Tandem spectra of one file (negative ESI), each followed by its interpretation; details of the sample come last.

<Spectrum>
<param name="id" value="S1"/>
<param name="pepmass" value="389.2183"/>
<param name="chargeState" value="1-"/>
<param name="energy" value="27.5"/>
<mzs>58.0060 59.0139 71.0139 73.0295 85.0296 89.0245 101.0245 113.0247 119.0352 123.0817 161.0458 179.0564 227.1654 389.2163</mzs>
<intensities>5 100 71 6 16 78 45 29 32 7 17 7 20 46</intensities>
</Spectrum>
Ion C19H33O8-, likely [M-H]- of C19H34O8; structure open. Class: Prenol lipids. Confidence 0.98.
Peaks: 389.2163 C19H33O8- (precursor) | 227.1654 C13H23O3- | 179.0564 C6H11O6- | 161.0458 C6H9O5- | 123.0817 C8H11O- | 119.0352 C4H7O4- | 113.0247 C5H5O3- | 101.0245 C4H5O3- | 89.0245 C3H5O3- | 85.0296 C4H5O2- | 73.0295 C3H5O2- | 71.0139 C3H3O2- | 59.0139 C2H3O2-

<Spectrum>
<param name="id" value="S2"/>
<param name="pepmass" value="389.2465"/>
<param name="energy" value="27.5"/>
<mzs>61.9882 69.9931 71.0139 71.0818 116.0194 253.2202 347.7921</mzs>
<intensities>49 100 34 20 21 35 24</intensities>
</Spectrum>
Unknown.

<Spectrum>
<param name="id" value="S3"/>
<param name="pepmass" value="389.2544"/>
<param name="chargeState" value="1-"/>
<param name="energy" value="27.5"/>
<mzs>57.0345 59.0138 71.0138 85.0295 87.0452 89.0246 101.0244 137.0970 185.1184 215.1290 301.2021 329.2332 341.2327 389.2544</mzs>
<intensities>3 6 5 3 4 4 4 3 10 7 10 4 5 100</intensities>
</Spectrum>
The ion is C20H37O7-. Confidence 1.00.
Peaks: 389.2544 C20H37O7- (precursor) | 329.2332 C18H33O5- | 301.2021 C16H29O5- | 215.1290 C11H19O4- | 185.1184 C10H17O3- | 137.0970 C9H13O- | 101.0244 C4H5O3- | 89.0246 C3H5O3- | 87.0452 C4H7O2- | 85.0295 C4H5O2- | 71.0138 C3H3O2- | 59.0138 C2H3O2- | 57.0345 C3H5O-

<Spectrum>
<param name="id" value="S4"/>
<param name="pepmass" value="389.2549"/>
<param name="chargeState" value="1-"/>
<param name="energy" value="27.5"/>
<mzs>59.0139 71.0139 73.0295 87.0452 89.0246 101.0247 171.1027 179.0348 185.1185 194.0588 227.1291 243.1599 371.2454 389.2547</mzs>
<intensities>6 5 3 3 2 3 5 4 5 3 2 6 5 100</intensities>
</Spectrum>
The ion is C20H37O7-. Confidence 0.98.
Peaks: 389.2547 C20H37O7- (precursor) | 371.2454 C20H35O6- | 243.1599 C13H23O4- | 227.1291 C12H19O4- | 194.0588 C10H10O4-• | 185.1185 C10H17O3- | 179.0348 C9H7O4- | 171.1027 C9H15O3- | 101.0247 C4H5O3- | 89.0246 C3H5O3- | 87.0452 C4H7O2- | 73.0295 C3H5O2- | 71.0139 C3H3O2- | 59.0139 C2H3O2-

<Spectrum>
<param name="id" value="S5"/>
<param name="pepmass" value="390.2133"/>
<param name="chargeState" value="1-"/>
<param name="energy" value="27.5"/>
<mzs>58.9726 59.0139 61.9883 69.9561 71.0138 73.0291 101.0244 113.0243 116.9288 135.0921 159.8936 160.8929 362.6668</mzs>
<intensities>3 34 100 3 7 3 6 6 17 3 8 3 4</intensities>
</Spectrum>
The ion is C18H32NO8-. Confidence 0.97.
Peaks: 113.0243 C5H5O3- | 101.0244 C4H5O3- | 71.0138 C3H3O2- | 59.0139 C2H3O2-

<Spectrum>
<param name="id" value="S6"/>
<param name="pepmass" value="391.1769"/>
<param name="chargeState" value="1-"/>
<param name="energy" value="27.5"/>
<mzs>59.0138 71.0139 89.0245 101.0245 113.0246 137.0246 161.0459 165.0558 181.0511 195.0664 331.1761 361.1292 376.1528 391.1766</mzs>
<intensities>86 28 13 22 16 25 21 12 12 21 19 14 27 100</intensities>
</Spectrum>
The ion is C21H27O7-. Class: Dibenzylbutane lignans. Confidence 1.00.
Peaks: 391.1766 C21H27O7- (precursor) | 376.1528 C20H24O7-• | 361.1292 C19H21O7- | 195.0664 C10H11O4- | 181.0511 C9H9O4- | 165.0558 C9H9O3- | 161.0459 C6H9O5- | 137.0246 C7H5O3- | 113.0246 C5H5O3- | 101.0245 C4H5O3- | 89.0245 C3H5O3- | 71.0139 C3H3O2- | 59.0138 C2H3O2-

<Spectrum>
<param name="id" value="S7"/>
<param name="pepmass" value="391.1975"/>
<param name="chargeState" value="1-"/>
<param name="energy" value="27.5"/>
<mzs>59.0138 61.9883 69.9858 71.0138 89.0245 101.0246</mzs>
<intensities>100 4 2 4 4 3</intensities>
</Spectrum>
The ion is C18H31O9-. Class: Fatty Acyls. Confidence 1.00.
Peaks: 89.0245 C3H5O3- | 71.0138 C3H3O2- | 59.0138 C2H3O2-

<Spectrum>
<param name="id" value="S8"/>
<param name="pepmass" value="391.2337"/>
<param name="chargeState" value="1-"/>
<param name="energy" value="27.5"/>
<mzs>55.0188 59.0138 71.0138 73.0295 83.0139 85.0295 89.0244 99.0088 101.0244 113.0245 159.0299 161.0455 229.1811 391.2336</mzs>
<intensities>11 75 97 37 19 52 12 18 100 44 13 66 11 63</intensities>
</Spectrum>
The ion is C19H35O8-. Confidence 1.00.
Peaks: 391.2336 C19H35O8- (precursor) | 229.1811 C13H25O3- | 161.0455 C6H9O5- | 159.0299 C6H7O5- | 113.0245 C5H5O3- | 101.0244 C4H5O3- | 99.0088 C4H3O3- | 89.0244 C3H5O3- | 85.0295 C4H5O2- | 83.0139 C4H3O2- | 73.0295 C3H5O2- | 71.0138 C3H3O2- | 59.0138 C2H3O2- | 55.0188 C3H3O-

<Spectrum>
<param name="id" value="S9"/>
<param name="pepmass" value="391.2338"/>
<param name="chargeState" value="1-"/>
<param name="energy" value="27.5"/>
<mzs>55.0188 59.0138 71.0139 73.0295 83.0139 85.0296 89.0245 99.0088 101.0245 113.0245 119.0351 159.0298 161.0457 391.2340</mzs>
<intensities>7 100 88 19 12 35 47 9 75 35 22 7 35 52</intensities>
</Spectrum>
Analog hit: a known compound | CC(O)C=CC1C(C)C(OC2OC(CO)C(O)C(O)C2O)C(O)CC1(C)C | [M-H]- | delta +2.0157 | +H2. So [M-H]- of C19H36O8.
Peaks: 391.2340 C19H35O8- (precursor) | 161.0457 C6H9O5- | 159.0298 C6H7O5- | 119.0351 C4H7O4- | 113.0245 C5H5O3- | 101.0245 C4H5O3- | 99.0088 C4H3O3- | 89.0245 C3H5O3- | 85.0296 C4H5O2- | 83.0139 C4H3O2- | 73.0295 C3H5O2- | 71.0139 C3H3O2- | 59.0138 C2H3O2- | 55.0188 C3H3O-

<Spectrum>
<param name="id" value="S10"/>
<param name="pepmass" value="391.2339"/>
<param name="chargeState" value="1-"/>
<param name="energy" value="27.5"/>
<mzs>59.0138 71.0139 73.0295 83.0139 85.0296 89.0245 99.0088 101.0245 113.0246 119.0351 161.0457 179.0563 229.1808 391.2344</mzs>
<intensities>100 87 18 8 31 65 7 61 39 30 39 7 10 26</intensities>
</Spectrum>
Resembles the [M-H]- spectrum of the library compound (CC(O)C=CC1C(C)C(OC2OC(CO)C(O)C(O)C2O)C(O)CC1(C)C, m/z 389.2181); the precursor differs by +H2. That gives C19H36O8 ([M-H]-). Treat the relationship as a lead only.
Peaks: 391.2344 C19H35O8- (precursor) | 229.1808 C13H25O3- | 161.0457 C6H9O5- | 119.0351 C4H7O4- | 113.0246 C5H5O3- | 101.0245 C4H5O3- | 99.0088 C4H3O3- | 89.0245 C3H5O3- | 85.0296 C4H5O2- | 83.0139 C4H3O2- | 73.0295 C3H5O2- | 71.0139 C3H3O2- | 59.0138 C2H3O2-

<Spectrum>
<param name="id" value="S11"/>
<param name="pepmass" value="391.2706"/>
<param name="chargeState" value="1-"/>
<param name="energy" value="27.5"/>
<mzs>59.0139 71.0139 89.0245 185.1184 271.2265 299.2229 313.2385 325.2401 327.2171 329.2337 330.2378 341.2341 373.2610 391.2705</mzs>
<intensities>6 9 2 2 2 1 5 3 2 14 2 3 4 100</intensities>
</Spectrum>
Ion C20H39O7-, likely [M-H]- of C20H40O7; structure open. Confidence 0.74.
Peaks: 391.2705 C20H39O7- (precursor) | 373.2610 C20H37O6- | 341.2341 C19H33O5- | 329.2337 C18H33O5- | 325.2401 C19H33O4- | 313.2385 C18H33O4- | 299.2229 C17H31O4- | 185.1184 C10H17O3- | 89.0245 C3H5O3- | 71.0139 C3H3O2- | 59.0139 C2H3O2-

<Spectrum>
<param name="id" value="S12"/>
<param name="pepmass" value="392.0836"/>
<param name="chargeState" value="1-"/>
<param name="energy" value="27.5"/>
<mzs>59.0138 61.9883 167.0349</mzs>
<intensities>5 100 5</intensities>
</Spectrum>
Level 4: C14H18NO12-.
Peaks: 167.0349 C8H7O4- | 59.0138 C2H3O2-

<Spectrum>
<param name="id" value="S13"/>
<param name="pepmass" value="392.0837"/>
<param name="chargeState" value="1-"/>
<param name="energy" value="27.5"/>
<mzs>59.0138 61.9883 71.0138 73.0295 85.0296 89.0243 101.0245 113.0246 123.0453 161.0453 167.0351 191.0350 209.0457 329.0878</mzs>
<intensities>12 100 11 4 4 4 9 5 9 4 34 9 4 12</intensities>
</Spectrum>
Level 4: C14H18NO12-.
Peaks: 191.0350 C10H7O4- | 167.0351 C8H7O4- | 161.0453 C6H9O5- | 123.0453 C7H7O2- | 113.0246 C5H5O3- | 101.0245 C4H5O3- | 85.0296 C4H5O2- | 71.0138 C3H3O2- | 59.0138 C2H3O2-

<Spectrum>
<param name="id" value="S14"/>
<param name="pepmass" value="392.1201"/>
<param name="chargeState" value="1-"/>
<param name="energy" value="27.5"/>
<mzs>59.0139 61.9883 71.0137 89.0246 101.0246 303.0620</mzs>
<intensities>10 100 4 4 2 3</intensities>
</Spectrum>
Ion formula probably C15H22NO11-. Confidence 0.58.
Peaks: 71.0137 C3H3O2- | 59.0139 C2H3O2-

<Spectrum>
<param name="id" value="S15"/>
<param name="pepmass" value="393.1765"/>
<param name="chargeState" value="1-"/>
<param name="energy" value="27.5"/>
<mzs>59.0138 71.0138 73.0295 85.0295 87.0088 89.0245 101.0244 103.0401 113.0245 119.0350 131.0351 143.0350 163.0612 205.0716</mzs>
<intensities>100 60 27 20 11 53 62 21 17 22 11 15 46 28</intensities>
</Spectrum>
The ion is C17H29O10-. Class: Fatty Acyls. Confidence 1.00.
Peaks: 205.0716 C8H13O6- | 163.0612 C6H11O5- | 143.0350 C6H7O4- | 131.0351 C5H7O4- | 119.0350 C4H7O4- | 113.0245 C5H5O3- | 103.0401 C4H7O3- | 101.0244 C4H5O3- | 89.0245 C3H5O3- | 87.0088 C3H3O3- | 85.0295 C4H5O2- | 73.0295 C3H5O2- | 71.0138 C3H3O2- | 59.0138 C2H3O2-

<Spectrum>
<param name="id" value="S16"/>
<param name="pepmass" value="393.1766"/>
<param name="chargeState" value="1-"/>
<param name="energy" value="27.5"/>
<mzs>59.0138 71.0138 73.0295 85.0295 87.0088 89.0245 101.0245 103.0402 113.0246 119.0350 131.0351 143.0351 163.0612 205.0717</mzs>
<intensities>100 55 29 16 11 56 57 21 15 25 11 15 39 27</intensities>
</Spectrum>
The ion is C17H29O10-. Confidence 1.00.
Peaks: 205.0717 C8H13O6- | 163.0612 C6H11O5- | 143.0351 C6H7O4- | 131.0351 C5H7O4- | 119.0350 C4H7O4- | 113.0246 C5H5O3- | 103.0402 C4H7O3- | 101.0245 C4H5O3- | 89.0245 C3H5O3- | 87.0088 C3H3O3- | 85.0295 C4H5O2- | 73.0295 C3H5O2- | 71.0138 C3H3O2- | 59.0138 C2H3O2-

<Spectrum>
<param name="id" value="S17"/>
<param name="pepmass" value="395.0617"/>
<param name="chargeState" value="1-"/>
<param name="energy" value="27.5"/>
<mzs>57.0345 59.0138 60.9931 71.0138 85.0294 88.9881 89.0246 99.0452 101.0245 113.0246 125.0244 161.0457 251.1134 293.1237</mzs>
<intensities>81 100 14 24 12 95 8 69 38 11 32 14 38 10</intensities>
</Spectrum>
Formula C17H16O11 ([M-H]-), rings plus double bonds: 10. No structure assigned.
Peaks: 161.0457 C6H9O5- | 125.0244 C6H5O3- | 113.0246 C5H5O3- | 101.0245 C4H5O3- | 99.0452 C5H7O2- | 89.0246 C3H5O3- | 88.9881 C2HO4- | 85.0294 C4H5O2- | 71.0138 C3H3O2- | 60.9931 CHO3- | 59.0138 C2H3O2- | 57.0345 C3H5O-

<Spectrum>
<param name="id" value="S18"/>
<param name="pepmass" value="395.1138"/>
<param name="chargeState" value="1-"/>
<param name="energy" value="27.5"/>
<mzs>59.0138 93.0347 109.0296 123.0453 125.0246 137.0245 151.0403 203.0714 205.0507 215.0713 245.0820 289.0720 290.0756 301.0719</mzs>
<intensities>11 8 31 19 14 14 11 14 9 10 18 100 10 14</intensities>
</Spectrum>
Ion C22H19O7-, likely [M-H]- of C22H20O7; structure open. Confidence 0.99.
Peaks: 301.0719 C16H13O6- | 289.0720 C15H13O6- | 245.0820 C14H13O4- | 215.0713 C13H11O3- | 205.0507 C11H9O4- | 203.0714 C12H11O3- | 151.0403 C8H7O3- | 137.0245 C7H5O3- | 125.0246 C6H5O3- | 123.0453 C7H7O2- | 109.0296 C6H5O2- | 93.0347 C6H5O- | 59.0138 C2H3O2-

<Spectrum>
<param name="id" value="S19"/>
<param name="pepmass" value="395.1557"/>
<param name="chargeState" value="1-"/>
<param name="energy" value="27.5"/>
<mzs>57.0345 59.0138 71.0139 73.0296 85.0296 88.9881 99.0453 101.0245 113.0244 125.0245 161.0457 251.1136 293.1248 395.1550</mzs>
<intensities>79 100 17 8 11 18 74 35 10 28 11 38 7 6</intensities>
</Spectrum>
The ion is C16H27O11-. Confidence 1.00.
Peaks: 395.1550 C16H27O11- (precursor) | 293.1248 C12H21O8- | 251.1136 C10H19O7- | 161.0457 C6H9O5- | 125.0245 C6H5O3- | 113.0244 C5H5O3- | 101.0245 C4H5O3- | 99.0453 C5H7O2- | 88.9881 C2HO4- | 85.0296 C4H5O2- | 73.0296 C3H5O2- | 71.0139 C3H3O2- | 59.0138 C2H3O2- | 57.0345 C3H5O-

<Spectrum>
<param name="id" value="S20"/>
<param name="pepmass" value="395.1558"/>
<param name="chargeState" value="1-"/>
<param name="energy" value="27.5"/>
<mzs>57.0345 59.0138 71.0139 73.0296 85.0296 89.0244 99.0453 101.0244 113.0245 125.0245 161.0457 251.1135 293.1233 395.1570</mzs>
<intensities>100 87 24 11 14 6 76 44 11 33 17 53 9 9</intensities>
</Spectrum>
Ion C16H27O11-, likely [M-H]- of C16H28O11; structure open. Confidence 0.99.
Peaks: 395.1570 C16H27O11- (precursor) | 251.1135 C10H19O7- | 161.0457 C6H9O5- | 125.0245 C6H5O3- | 113.0245 C5H5O3- | 101.0244 C4H5O3- | 99.0453 C5H7O2- | 89.0244 C3H5O3- | 85.0296 C4H5O2- | 73.0296 C3H5O2- | 71.0139 C3H3O2- | 59.0138 C2H3O2- | 57.0345 C3H5O-
Structure candidates for C16H28O11 [M-H]-, most likely first: 0.12 CC(O)C(C)OC1OC(COC(=O)CC(C)(O)CC(=O)O)C(O)C(O)C1O (in silico) | 0.88 other

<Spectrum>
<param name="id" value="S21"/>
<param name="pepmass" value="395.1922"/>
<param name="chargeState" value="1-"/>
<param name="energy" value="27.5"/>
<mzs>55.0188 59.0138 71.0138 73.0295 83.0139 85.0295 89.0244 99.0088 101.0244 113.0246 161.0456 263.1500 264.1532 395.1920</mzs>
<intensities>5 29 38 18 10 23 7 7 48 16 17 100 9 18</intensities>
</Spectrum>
The ion is C17H31O10-. Class: Fatty Acyls. Confidence 1.00.
Peaks: 395.1920 C17H31O10- (precursor) | 263.1500 C12H23O6- | 161.0456 C6H9O5- | 113.0246 C5H5O3- | 101.0244 C4H5O3- | 99.0088 C4H3O3- | 89.0244 C3H5O3- | 85.0295 C4H5O2- | 83.0139 C4H3O2- | 73.0295 C3H5O2- | 71.0138 C3H3O2- | 59.0138 C2H3O2- | 55.0188 C3H3O-

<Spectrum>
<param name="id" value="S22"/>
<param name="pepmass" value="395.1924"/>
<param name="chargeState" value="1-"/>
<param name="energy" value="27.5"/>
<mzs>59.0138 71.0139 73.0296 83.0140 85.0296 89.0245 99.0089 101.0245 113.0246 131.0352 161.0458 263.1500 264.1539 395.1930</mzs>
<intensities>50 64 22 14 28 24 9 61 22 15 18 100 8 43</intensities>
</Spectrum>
The ion is C17H31O10-. Class: Fatty Acyls. Confidence 1.00.
Peaks: 395.1930 C17H31O10- (precursor) | 263.1500 C12H23O6- | 161.0458 C6H9O5- | 131.0352 C5H7O4- | 113.0246 C5H5O3- | 101.0245 C4H5O3- | 99.0089 C4H3O3- | 89.0245 C3H5O3- | 85.0296 C4H5O2- | 83.0140 C4H3O2- | 73.0296 C3H5O2- | 71.0139 C3H3O2- | 59.0138 C2H3O2-

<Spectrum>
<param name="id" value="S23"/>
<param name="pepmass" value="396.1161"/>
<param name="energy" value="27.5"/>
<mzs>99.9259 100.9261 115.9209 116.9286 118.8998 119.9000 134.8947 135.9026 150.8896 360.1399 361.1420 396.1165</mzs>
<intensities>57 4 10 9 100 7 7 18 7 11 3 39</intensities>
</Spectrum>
Unknown.

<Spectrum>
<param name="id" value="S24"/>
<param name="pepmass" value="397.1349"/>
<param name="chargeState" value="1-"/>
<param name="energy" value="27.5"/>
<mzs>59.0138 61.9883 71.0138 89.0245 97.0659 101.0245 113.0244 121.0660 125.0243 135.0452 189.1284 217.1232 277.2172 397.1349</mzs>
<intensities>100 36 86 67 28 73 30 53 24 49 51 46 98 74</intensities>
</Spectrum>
The ion is C15H25O12-. Confidence 1.00.
Peaks: 397.1349 C15H25O12- (precursor) | 217.1232 C14H17O2- | 189.1284 C13H17O- | 135.0452 C8H7O2- | 125.0243 C6H5O3- | 121.0660 C8H9O- | 113.0244 C5H5O3- | 101.0245 C4H5O3- | 97.0659 C6H9O- | 89.0245 C3H5O3- | 71.0138 C3H3O2- | 59.0138 C2H3O2-

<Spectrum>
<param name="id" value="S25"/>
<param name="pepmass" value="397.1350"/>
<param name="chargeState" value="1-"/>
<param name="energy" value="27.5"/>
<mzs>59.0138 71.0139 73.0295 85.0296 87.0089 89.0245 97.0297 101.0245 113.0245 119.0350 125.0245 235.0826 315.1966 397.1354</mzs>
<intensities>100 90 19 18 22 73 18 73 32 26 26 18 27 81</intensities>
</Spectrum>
Ion C15H25O12-, likely [M-H]- of C15H26O12; structure open. Confidence 0.87.
Peaks: 397.1354 C15H25O12- (precursor) | 235.0826 C9H15O7- | 125.0245 C6H5O3- | 119.0350 C4H7O4- | 113.0245 C5H5O3- | 101.0245 C4H5O3- | 97.0297 C5H5O2- | 89.0245 C3H5O3- | 87.0089 C3H3O3- | 85.0296 C4H5O2- | 73.0295 C3H5O2- | 71.0139 C3H3O2- | 59.0138 C2H3O2-

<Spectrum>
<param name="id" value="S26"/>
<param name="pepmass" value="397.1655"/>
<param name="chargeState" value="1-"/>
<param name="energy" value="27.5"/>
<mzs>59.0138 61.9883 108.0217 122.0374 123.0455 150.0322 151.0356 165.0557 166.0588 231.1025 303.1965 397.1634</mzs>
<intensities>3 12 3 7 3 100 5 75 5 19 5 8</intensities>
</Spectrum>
The ion is C23H25O6-. Confidence 0.95.
Peaks: 397.1634 C23H25O6- (precursor) | 231.1025 C14H15O3- | 165.0557 C9H9O3- | 150.0322 C8H6O3-•

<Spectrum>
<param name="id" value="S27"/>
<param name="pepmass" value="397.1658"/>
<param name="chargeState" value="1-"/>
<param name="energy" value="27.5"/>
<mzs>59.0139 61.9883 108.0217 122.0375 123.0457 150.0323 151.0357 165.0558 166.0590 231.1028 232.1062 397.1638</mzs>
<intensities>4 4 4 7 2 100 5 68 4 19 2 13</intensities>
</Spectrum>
Ion C23H25O6-, likely [M-H]- of C23H26O6; structure open. Confidence 0.94.
Peaks: 397.1638 C23H25O6- (precursor) | 231.1028 C14H15O3- | 165.0558 C9H9O3- | 150.0323 C8H6O3-•

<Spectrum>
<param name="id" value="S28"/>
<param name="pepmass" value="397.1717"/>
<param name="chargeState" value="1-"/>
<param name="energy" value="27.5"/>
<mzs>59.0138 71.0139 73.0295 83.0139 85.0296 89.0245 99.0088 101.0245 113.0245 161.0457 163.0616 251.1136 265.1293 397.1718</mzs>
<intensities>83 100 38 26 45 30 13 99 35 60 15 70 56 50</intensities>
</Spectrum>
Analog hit: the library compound | CCCOC1OC(CO)C(O)C(O)C1OC1OCC(O)C(O)C1O | [M-H]- | delta +44.0262 | +C2H4O. Formula C16H30O11, [M-H]-. The scaffold is a hypothesis.
Peaks: 397.1718 C16H29O11- (precursor) | 265.1293 C11H21O7- | 163.0616 C6H11O5- | 161.0457 C6H9O5- | 113.0245 C5H5O3- | 101.0245 C4H5O3- | 99.0088 C4H3O3- | 89.0245 C3H5O3- | 85.0296 C4H5O2- | 83.0139 C4H3O2- | 73.0295 C3H5O2- | 71.0139 C3H3O2- | 59.0138 C2H3O2-

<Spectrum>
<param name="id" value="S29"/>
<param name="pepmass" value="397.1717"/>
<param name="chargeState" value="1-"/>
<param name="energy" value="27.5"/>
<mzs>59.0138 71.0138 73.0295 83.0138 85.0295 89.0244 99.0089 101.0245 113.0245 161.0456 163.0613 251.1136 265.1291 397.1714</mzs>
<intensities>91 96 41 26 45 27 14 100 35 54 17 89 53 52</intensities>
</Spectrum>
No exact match. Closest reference: a known compound, CCCOC1OC(CO)C(O)C(O)C1OC1OCC(O)C(O)C1O ([M-H]- 353.1453), shifted by +44.0262 (+C2H4O). Likely C16H30O11, observed as [M-H]-. The formula is firmer than the structure.
Peaks: 397.1714 C16H29O11- (precursor) | 265.1291 C11H21O7- | 163.0613 C6H11O5- | 161.0456 C6H9O5- | 113.0245 C5H5O3- | 101.0245 C4H5O3- | 99.0089 C4H3O3- | 89.0244 C3H5O3- | 85.0295 C4H5O2- | 83.0138 C4H3O2- | 73.0295 C3H5O2- | 71.0138 C3H3O2- | 59.0138 C2H3O2-

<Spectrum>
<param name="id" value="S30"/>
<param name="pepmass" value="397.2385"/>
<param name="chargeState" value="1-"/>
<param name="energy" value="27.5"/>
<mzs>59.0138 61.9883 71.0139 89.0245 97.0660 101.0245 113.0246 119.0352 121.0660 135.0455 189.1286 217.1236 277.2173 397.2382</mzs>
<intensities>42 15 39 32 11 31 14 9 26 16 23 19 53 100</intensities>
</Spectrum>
Ion formula probably C25H33O4-. Confidence 0.79.
Peaks: 397.2382 C25H33O4- (precursor) | 277.2173 C18H29O2- | 217.1236 C14H17O2- | 189.1286 C13H17O- | 135.0455 C8H7O2- | 121.0660 C8H9O- | 119.0352 C4H7O4- | 113.0246 C5H5O3- | 101.0245 C4H5O3- | 97.0660 C6H9O- | 89.0245 C3H5O3- | 71.0139 C3H3O2- | 59.0138 C2H3O2-

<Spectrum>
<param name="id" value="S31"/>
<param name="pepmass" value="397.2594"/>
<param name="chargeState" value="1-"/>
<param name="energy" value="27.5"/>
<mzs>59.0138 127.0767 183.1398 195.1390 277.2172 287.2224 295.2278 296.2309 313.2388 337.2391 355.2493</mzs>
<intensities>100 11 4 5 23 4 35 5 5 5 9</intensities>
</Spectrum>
The ion is C22H37O6-. Class: Fatty Acyls. Confidence 0.98.
Peaks: 355.2493 C20H35O5- | 337.2391 C20H33O4- | 313.2388 C18H33O4- | 295.2278 C18H31O3- | 277.2172 C18H29O2- | 195.1390 C12H19O2- | 127.0767 C7H11O2- | 59.0138 C2H3O2-

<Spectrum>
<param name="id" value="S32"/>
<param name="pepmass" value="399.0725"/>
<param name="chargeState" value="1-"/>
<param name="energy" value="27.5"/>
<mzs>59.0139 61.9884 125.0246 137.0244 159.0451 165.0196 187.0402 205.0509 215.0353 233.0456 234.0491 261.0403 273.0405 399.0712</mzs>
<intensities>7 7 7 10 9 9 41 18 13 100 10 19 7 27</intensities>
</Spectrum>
Ion C20H15O9-, likely [M-H]- of C20H16O9; structure open. Confidence 0.98.
Peaks: 399.0712 C20H15O9- (precursor) | 273.0405 C14H9O6- | 261.0403 C13H9O6- | 233.0456 C12H9O5- | 215.0353 C12H7O4- | 205.0509 C11H9O4- | 187.0402 C11H7O3- | 165.0196 C8H5O4- | 159.0451 C10H7O2- | 137.0244 C7H5O3- | 125.0246 C6H5O3- | 59.0139 C2H3O2-
Structure candidates for C20H16O9 [M-H]-, most likely first: 0.35 Theaflagallin, O=c1cc(C2Oc3cc(O)cc(O)c3CC2O)cc2cc(O)c(O)c(O)c2c1O | 0.12 O=c1ccc2c(C3Oc4cc(O)cc(O)c4CC3O)cc(O)c(O)c2c(O)c1O | 0.04 O=C(Cc1cc(O)c(O)c(O)c1)c1ccc(O)c(-c2cc(O)c(O)c(O)c2)c1O | 0.49 other

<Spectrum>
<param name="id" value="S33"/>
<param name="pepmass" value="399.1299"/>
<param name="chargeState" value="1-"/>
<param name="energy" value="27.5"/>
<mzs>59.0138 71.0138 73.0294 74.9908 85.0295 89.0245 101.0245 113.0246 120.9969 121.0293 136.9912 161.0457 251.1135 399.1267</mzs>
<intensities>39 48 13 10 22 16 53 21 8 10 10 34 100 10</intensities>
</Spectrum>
Ion C18H23O10-, likely [M-H]- of C18H24O10; structure open. Confidence 0.90.
Peaks: 399.1267 C18H23O10- (precursor) | 251.1135 C10H19O7- | 161.0457 C6H9O5- | 121.0293 C7H5O2- | 113.0246 C5H5O3- | 101.0245 C4H5O3- | 89.0245 C3H5O3- | 85.0295 C4H5O2- | 73.0294 C3H5O2- | 71.0138 C3H3O2- | 59.0138 C2H3O2-

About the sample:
Source given for the study: Laurus nobilis
Instrument: Q Exactive
Dataset: Reference metabolome of Laurus nobilis, several tissues, redundant spectra removed
